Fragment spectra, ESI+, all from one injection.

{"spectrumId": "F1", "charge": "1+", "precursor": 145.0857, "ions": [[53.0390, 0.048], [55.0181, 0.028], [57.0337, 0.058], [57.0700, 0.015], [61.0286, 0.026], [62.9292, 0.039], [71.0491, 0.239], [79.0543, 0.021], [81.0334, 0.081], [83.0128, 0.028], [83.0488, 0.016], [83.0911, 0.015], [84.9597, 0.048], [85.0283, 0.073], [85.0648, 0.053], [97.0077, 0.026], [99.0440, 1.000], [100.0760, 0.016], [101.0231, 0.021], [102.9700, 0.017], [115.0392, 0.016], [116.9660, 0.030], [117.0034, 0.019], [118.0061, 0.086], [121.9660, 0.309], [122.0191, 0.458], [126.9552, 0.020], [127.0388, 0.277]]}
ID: Likely formula C7H12O3 ([M+H]+, ion C7H13O3+). Retention time: 7.7 min.
Annotated peaks: 53.0390 C4H5+ (loss of C3H8O3); 57.0337 C3H5O+ (loss of C4H8O2); 71.0491 C4H7O+ (loss of C3H6O2); 81.0334 C5H5O+ (loss of C2H8O2); 85.0283 C4H5O2+ (loss of C3H8O); 85.0648 C5H9O+ (loss of C2H4O2); 99.0440 C5H7O2+ (loss of C2H6O)
Chance of each structure for C7H12O3 [M+H]+: Ethyl levulinate, CCOC(=O)CCC(C)=O 37%; 6-ethoxyoxan-2-one, CCOC1CCCC(=O)O1 4%; not listed 59%

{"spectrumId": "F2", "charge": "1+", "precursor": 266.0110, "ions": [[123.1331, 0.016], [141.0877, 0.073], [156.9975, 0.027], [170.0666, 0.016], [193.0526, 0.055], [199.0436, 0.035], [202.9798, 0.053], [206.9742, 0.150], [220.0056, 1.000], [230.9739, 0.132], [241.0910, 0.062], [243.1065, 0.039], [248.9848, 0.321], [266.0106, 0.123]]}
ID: Formula only (level 4): C11H7NO5S, [M+H]+. Retention time: 7.5 min.
Annotated peaks: 220.0056 C10H6NO3S+ (loss of CH2O2); 266.0106 C11H8NO5S+ (precursor)

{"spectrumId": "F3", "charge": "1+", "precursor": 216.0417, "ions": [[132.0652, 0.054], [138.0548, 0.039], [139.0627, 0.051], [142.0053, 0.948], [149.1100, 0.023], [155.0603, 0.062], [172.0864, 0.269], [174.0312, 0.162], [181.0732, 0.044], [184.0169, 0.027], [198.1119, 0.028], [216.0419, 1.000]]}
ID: Likely formula C9H10ClNO3 ([M+H]+, ion C9H11ClNO3+). Retention time: 8.1 min.
Annotated peaks: 132.0652 C5H10NO3+ (loss of C4HCl); 138.0548 C7H8NO2+ (loss of C2H3ClO); 142.0053 C6H5ClNO+ (loss of C3H6O2); 174.0312 C7H9ClNO2+ (loss of C2H2O); 216.0419 C9H11ClNO3+ (precursor)
Chance of each structure for C9H10ClNO3 [M+H]+: N-(3-chloro-4-hydroxy-5-methoxyphenyl)acetamide, COc1cc(NC(C)=O)cc(Cl)c1O (in silico) 5%; COc1cc(NC(C)=O)c(Cl)cc1O (in silico) 5%; not listed 90%

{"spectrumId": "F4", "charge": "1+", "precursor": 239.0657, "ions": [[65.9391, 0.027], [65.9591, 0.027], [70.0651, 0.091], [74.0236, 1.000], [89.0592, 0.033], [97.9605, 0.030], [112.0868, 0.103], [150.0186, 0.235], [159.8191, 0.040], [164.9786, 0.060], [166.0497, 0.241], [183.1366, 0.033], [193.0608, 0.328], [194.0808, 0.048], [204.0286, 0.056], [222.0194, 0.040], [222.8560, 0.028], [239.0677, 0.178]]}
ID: Likely formula C10H10N2O5 ([M+H]+, ion C10H11N2O5+). Retention time: 7.6 min.
Annotated peaks: 70.0651 C4H8N+; 74.0236 C2H4NO2+; 150.0186 C7H4NO3+ (loss of C3H7NO2); 166.0497 C8H8NO3+ (loss of C2H3NO2); 193.0608 C9H9N2O3+ (loss of CH2O2); 204.0286 C10H6NO4+ (loss of H2O + NH3); 239.0677 C10H11N2O5+ (precursor)
Chance of each structure for C10H10N2O5 [M+H]+: 2-amino-4-(2-nitrophenyl)-4-oxobutanoic acid, NC(CC(=O)c1ccccc1[N+](=O)[O-])C(=O)O 41%; 2-amino-4-(3-nitrophenyl)-4-oxobutanoic acid, NC(CC(=O)c1cccc([N+](=O)[O-])c1)C(=O)O 19%; not listed 40%

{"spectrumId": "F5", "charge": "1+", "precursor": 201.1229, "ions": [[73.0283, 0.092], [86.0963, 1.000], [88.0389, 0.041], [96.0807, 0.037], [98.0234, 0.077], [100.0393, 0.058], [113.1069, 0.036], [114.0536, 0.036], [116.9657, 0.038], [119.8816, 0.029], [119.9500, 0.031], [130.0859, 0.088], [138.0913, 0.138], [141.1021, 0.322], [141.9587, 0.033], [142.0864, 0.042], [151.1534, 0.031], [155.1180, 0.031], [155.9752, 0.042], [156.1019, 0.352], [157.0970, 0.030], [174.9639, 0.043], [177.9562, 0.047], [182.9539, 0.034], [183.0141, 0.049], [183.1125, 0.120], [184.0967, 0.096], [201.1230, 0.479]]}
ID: Best ion formula, uncertain: C9H17N2O3+. Retention time: 7.8 min.
Annotated peaks: 73.0283 C3H5O2+; 86.0963 C5H12N+; 88.0389 C3H6NO2+; 98.0234 C4H4NO2+; 100.0393 C4H6NO2+; 130.0859 C6H12NO2+ (loss of C3H5NO); 138.0913 C8H12NO+ (loss of CH5NO2); 141.1021 C7H13N2O+ (loss of C2H4O2); 142.0864 C7H12NO2+ (loss of C2H5NO); 156.1019 C8H14NO2+ (loss of CH3NO); 183.1125 C9H15N2O2+ (loss of H2O); 184.0967 C9H14NO3+ (loss of NH3); 201.1230 C9H17N2O3+ (precursor)

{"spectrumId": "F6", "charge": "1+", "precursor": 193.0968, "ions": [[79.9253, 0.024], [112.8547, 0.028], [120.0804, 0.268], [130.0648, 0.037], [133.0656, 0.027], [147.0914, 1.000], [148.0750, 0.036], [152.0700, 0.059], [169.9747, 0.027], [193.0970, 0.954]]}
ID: Likely formula C10H12N2O2 ([M+H]+, ion C10H13N2O2+). Class: Carboxylic acids and derivatives. Retention time: 8.0 min.
Annotated peaks: 120.0804 C8H10N+ (loss of C2H3NO2); 147.0914 C9H11N2+ (loss of CH2O2); 152.0700 C8H10NO2+ (loss of C2H3N); 193.0970 C10H13N2O2+ (precursor)
Chance of each structure for C10H12N2O2 [M+H]+: 2-(aminomethylideneamino)-3-phenylpropanoic acid, NC=NC(Cc1ccccc1)C(=O)O 41%; not listed 59%

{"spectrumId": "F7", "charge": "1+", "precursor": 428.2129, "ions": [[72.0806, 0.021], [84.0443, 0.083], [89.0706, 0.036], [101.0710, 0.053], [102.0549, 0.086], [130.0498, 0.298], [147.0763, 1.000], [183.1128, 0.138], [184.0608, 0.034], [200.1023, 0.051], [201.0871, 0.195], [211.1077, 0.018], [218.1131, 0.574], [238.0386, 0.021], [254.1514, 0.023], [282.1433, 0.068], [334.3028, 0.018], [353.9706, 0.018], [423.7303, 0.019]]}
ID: Likely formula C18H29N5O7 ([M+H]+, ion C18H30N5O7+). Class: Polypeptides. Retention time: 7.6 min.
Annotated peaks: 84.0443 C4H6NO+; 101.0710 C4H9N2O+; 102.0549 C4H8NO2+; 130.0498 C5H8NO3+; 147.0763 C5H11N2O3+; 183.1128 C9H15N2O2+; 200.1023 C8H14N3O3+; 201.0871 C8H13N2O4+; 218.1131 C8H16N3O4+; 282.1433 C13H20N3O4+
Chance of each structure for C18H29N5O7 [M+H]+: CC(NC(=O)C(NC(=O)C1CCC(=O)N1)C(C)C)C(=O)NC(CCC(N)=O)C(=O)O (in silico) 14%; not listed 86%

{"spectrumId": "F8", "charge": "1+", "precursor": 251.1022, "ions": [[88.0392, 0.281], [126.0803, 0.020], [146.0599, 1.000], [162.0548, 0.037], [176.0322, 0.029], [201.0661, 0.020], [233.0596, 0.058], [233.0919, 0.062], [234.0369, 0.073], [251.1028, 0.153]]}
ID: Likely formula C12H14N2O4 ([M+H]+, ion C12H15N2O4+). Retention time: 7.7 min.
Annotated peaks: 88.0392 C3H6NO2+; 146.0599 C9H8NO+; 233.0919 C12H13N2O3+ (loss of H2O); 251.1028 C12H15N2O4+ (precursor)
Chance of each structure for C12H14N2O4 [M+H]+: COC(=O)C(N)CC1(O)C(=O)Nc2ccccc21 (in silico) 10%; not listed 90%

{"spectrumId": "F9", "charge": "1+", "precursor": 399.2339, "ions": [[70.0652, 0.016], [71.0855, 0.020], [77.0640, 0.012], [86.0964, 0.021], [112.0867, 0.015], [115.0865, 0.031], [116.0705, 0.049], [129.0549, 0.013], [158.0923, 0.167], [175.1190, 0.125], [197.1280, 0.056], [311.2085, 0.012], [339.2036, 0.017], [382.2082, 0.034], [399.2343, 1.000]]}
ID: Likely formula C17H30N6O5 ([M+H]+, ion C17H31N6O5+). Retention time: 7.8 min.
Annotated peaks: 70.0652 C4H8N+; 71.0855 C5H11+; 86.0964 C5H12N+; 112.0867 C5H10N3+; 115.0865 C5H11N2O+; 116.0705 C5H10NO2+; 129.0549 C6H9O3+; 158.0923 C6H12N3O2+; 175.1190 C6H15N4O2+; 197.1280 C10H17N2O2+; 311.2085 C15H27N4O3+ (loss of C2H4N2O2); 339.2036 C16H27N4O4+ (loss of CH4N2O); 382.2082 C17H28N5O5+ (loss of NH3); 399.2343 C17H31N6O5+ (precursor)
Chance of each structure for C17H30N6O5 [M+H]+: CC(C)CC(NC(=O)C1CCC(=O)N1)C(=O)NC(CCCN=C(N)N)C(=O)O 45%; Pyroglutamylisoleucylarginine, CCC(C)C(NC(=O)C1CCC(=O)N1)C(=O)NC(CCCN=C(N)N)C(=O)O 12%; not listed 43%

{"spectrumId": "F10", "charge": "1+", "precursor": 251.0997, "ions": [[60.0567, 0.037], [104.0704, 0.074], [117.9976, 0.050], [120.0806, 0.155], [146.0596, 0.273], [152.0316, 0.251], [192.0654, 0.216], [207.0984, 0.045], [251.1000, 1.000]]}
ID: Ion formula C10H16N2NaO4+; adduct and structure open. This ion alone may not settle the call. Retention time: 8.3 min.
Annotated peaks: 104.0704 C4H10NO2+; 120.0806 C8H10N+; 146.0596 C9H8NO+; 152.0316 C5H7NNaO3+ (loss of C5H9NO); 192.0654 C10H10NO3+ (loss of H6NNaO); 251.1000 C10H16N2NaO4+ (precursor)

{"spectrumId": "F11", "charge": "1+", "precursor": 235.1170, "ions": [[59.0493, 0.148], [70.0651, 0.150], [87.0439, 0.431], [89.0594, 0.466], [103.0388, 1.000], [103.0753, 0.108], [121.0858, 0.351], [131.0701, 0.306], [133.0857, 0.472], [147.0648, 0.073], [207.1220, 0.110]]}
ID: Formula C10H18O6 ([M+H]+), rings plus double bonds: 2. No structure assigned. Retention time: 8.2 min.
Annotated peaks: 59.0493 C3H7O+; 87.0439 C4H7O2+; 89.0594 C4H9O2+; 103.0388 C4H7O3+; 103.0753 C5H11O2+; 121.0858 C5H13O3+; 131.0701 C6H11O3+; 133.0857 C6H13O3+; 147.0648 C6H11O4+ (loss of C4H8O2); 207.1220 C9H19O5+ (loss of CO)

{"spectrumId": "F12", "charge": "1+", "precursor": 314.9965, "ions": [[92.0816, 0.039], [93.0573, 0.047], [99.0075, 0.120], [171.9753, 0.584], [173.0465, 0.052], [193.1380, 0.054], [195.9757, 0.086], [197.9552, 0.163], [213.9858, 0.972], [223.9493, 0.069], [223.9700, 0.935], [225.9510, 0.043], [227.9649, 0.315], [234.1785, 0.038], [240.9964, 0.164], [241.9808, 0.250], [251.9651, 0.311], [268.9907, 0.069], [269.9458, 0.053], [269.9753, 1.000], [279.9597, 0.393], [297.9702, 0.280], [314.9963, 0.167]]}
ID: Likely formula C11H11BrN2O4 ([M+H]+, ion C11H12BrN2O4+). Retention time: 8.1 min.
Annotated peaks: 99.0075 C4H3O3+; 171.9753 C6H7BrN+; 195.9757 C8H7BrN+; 197.9552 C7H5BrNO+; 213.9858 C8H9BrNO+; 223.9700 C9H7BrNO+ (loss of C2H5NO3); 227.9649 C8H7BrNO2+ (loss of C3H5NO2); 240.9964 C9H10BrN2O+ (loss of C2H2O3); 241.9808 C9H9BrNO2+ (loss of C2H3NO2); 251.9651 C10H7BrNO2+ (loss of CH5NO2); 268.9907 C10H10BrN2O2+ (loss of CH2O2); 269.9753 C10H9BrNO3+ (loss of CH3NO); 279.9597 C11H7BrNO3+ (loss of H2O + NH3); 297.9702 C11H9BrNO4+ (loss of NH3); 314.9963 C11H12BrN2O4+ (precursor)
Chance of each structure for C11H11BrN2O4 [M+H]+: NC(CC(=O)c1ccc(Br)cc1NC=O)C(=O)O (in silico) 12%; NC(CC(=O)c1cc(Br)ccc1NC=O)C(=O)O (in silico) 3%; not listed 85%

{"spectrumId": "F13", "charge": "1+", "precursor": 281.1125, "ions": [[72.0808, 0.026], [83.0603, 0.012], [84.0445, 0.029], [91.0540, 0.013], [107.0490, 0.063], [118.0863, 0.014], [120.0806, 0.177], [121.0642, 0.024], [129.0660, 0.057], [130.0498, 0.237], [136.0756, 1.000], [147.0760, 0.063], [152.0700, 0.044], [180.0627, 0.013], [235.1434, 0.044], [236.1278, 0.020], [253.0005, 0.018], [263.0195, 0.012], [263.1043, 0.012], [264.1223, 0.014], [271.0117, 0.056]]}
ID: Likely formula C13H16N2O5 ([M+H]+, ion C13H17N2O5+). Retention time: 7.6 min.
Annotated peaks: 107.0490 C7H7O+; 120.0806 C8H10N+; 129.0660 C5H9N2O2+; 130.0498 C5H8NO3+; 136.0756 C8H10NO+; 147.0760 C5H11N2O3+; 152.0700 C8H10NO2+

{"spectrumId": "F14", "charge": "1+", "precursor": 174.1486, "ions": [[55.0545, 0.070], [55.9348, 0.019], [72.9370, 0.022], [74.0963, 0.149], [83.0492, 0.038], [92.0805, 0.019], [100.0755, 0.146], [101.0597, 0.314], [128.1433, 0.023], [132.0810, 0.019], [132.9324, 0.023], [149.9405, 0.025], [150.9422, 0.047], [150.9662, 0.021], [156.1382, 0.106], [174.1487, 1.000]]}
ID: Likely formula C9H19NO2 ([M+H]+, ion C9H20NO2+). Retention time: 7.7 min.
Annotated peaks: 55.0545 C4H7+; 74.0963 C4H12N+; 83.0492 C5H7O+ (loss of C4H13NO); 100.0755 C5H10NO+ (loss of C4H10O); 101.0597 C5H9O2+ (loss of C4H11N); 128.1433 C8H18N+ (loss of CH2O2); 156.1382 C9H18NO+ (loss of H2O); 174.1487 C9H20NO2+ (precursor)

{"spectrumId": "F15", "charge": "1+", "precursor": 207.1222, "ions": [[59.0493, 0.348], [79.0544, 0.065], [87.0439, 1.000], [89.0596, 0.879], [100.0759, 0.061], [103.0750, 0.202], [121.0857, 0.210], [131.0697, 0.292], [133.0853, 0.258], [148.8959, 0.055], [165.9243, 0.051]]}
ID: Ion formula C9H19O5+; adduct and structure open. Retention time: 8.2 min.
Annotated peaks: 59.0493 C3H7O+; 79.0544 C6H7+; 87.0439 C4H7O2+; 89.0596 C4H9O2+; 103.0750 C5H11O2+; 121.0857 C5H13O3+ (loss of C4H6O2); 131.0697 C6H11O3+ (loss of C3H8O2); 133.0853 C6H13O3+ (loss of C3H6O2)

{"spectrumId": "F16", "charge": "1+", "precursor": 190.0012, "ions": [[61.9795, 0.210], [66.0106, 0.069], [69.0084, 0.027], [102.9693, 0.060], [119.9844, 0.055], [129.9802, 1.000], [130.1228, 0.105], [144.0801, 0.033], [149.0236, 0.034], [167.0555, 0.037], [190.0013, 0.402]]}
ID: Likely formula C5H4ClN3O3 ([M+H]+, ion C5H5ClN3O3+). Class: Diazines. Retention time: 7.8 min.
Annotated peaks: 61.9795 CHClN+; 102.9693 C2ClN2O+ (loss of C3H5NO2); 119.9844 C3H3ClNO2+ (loss of C2H2N2O); 129.9802 C3HClN3O+ (loss of C2H4O2); 190.0013 C5H5ClN3O3+ (precursor)

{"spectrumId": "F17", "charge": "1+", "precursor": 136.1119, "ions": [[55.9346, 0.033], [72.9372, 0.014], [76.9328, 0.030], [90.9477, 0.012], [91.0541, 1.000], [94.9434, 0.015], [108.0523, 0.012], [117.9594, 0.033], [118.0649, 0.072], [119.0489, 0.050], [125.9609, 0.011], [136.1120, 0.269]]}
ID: Ion formula C9H14N+; adduct and structure open. Retention time: 7.6 min.
Annotated peaks: 91.0541 C7H7+ (loss of C2H7N); 136.1120 C9H14N+ (precursor)

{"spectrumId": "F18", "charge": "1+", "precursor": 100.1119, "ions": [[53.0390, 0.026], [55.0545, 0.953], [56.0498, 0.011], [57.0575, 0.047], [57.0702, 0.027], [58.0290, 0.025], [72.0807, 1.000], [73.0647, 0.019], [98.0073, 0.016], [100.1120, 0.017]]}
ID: Likely formula C6H13N ([M+H]+, ion C6H14N+). Retention time: 8.2 min.
Annotated peaks: 55.0545 C4H7+ (loss of C2H7N); 72.0807 C4H10N+ (loss of C2H4); 100.1120 C6H14N+ (precursor)
Chance of each structure for C6H13N [M+H]+: Hexamethyleneimine, C1CCCNCC1 17%; not listed 83%

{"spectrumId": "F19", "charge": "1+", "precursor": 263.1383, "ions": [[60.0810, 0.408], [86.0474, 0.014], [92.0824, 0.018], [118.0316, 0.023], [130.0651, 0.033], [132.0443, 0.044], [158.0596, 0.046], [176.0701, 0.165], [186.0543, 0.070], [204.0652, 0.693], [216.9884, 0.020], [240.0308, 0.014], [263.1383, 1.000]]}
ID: Ion formula C14H19N2O3+; adduct and structure open. Retention time: 7.7 min.
Annotated peaks: 60.0810 C3H10N+; 130.0651 C9H8N+; 132.0443 C8H6NO+; 158.0596 C10H8NO+; 176.0701 C10H10NO2+ (loss of C4H9NO); 186.0543 C11H8NO2+ (loss of C3H11NO); 204.0652 C11H10NO3+ (loss of C3H9N); 263.1383 C14H19N2O3+ (precursor)

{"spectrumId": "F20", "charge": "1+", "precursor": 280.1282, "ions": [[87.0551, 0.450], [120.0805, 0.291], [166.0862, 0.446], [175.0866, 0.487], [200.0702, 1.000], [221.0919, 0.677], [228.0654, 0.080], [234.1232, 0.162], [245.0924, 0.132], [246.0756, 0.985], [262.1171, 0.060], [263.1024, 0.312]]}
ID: C13H17N3O4, seen as [M+H]+. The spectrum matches asparaginyl-phenylalanine, NC(=O)CC(N)C(=O)NC(Cc1ccccc1)C(=O)O (MSI level 2). Retention time: 8.1 min.
Annotated peaks: 87.0551 C3H7N2O+; 120.0805 C8H10N+ phenylalanine immonium; 166.0862 C9H12NO2+ from *NC(Cc1ccccc1)C(=O)O; 175.0866 C10H11N2O+; 200.0702 C12H10NO2+ (loss of CH8N2O2); 221.0919 C11H13N2O3+ from *C(N)C(=O)NC(Cc1ccccc1)C(=O)O; 234.1232 C12H16N3O2+ (loss of CH2O2); 245.0924 C13H13N2O3+ (loss of H2O + NH3); 263.1024 C13H15N2O4+ (loss of NH3)

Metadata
Species: Homo sapiens
Method: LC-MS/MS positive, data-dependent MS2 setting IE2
Material: cord serum
Project: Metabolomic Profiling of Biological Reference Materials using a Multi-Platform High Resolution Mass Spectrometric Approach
Keywords: Metabolomics, Biofluid
Repository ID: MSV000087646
